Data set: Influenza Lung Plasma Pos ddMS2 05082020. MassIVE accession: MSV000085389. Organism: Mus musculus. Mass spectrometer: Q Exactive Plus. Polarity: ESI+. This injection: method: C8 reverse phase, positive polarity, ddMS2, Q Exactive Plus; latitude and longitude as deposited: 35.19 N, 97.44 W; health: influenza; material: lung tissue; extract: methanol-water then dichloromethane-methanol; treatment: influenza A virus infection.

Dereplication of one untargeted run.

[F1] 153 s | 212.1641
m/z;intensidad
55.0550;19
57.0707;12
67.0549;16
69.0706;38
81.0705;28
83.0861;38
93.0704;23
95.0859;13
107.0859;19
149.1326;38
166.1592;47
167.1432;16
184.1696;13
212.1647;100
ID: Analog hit: Dodecanedioic acid | O=C(O)CCCCCCCCCCC(=O)O | [M+H-H2O]+ | delta -0.9840 | +HN -O. Ion formula C12H22NO2+. Suggests O replaced by NH (such as acid to amide). The scaffold is a hypothesis.

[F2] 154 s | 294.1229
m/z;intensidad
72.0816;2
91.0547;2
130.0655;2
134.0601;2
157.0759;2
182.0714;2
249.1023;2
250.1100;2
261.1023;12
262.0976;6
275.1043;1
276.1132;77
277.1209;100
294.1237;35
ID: Ion C17H16N3O2+, likely [M+H]+ of C17H15N3O2; structure open.
Candidates for C17H15N3O2 [M+H]+, with the chance of each: 4-(6-benzyl-4-hydroxy-5-iminopyrazin-2-yl)phenol, N=c1c(Cc2ccccc2)nc(-c2ccc(O)cc2)cn1O, p=0.27; not listed, p=0.73

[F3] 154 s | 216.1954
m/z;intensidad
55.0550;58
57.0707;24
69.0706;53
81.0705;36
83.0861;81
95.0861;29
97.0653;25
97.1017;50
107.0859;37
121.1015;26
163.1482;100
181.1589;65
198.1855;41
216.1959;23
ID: Composition C12H26NO2+; not identified further. Class: Fatty Acyls.

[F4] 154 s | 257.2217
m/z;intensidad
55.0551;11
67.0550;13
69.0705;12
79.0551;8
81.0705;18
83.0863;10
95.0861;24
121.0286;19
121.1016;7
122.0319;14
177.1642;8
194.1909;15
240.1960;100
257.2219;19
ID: Tentative composition C14H29N2O2+.
Candidates for C14H28N2O2 [M+H]+, with the chance of each: tetradecanediamide, NC(=O)CCCCCCCCCCCCC(N)=O, p=0.46; not listed, p=0.54

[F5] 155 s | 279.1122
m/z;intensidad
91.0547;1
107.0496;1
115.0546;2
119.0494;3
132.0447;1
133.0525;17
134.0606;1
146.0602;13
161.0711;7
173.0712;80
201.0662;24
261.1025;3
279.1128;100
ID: Assigned ions: 201.0662 C11H9N2O2+, 173.0712 C10H9N2O+, 146.0602 C9H8NO+. Ion C17H15N2O2+, likely [M+H]+ of C17H14N2O2; structure open.
Candidates for C17H14N2O2 [M+H]+, with the chance of each: 3-benzyl-5-(4-hydroxyphenyl)-1H-pyrazin-2-one, O=c1[nH]cc(-c2ccc(O)cc2)nc1Cc1ccccc1, p=0.15; not listed, p=0.85
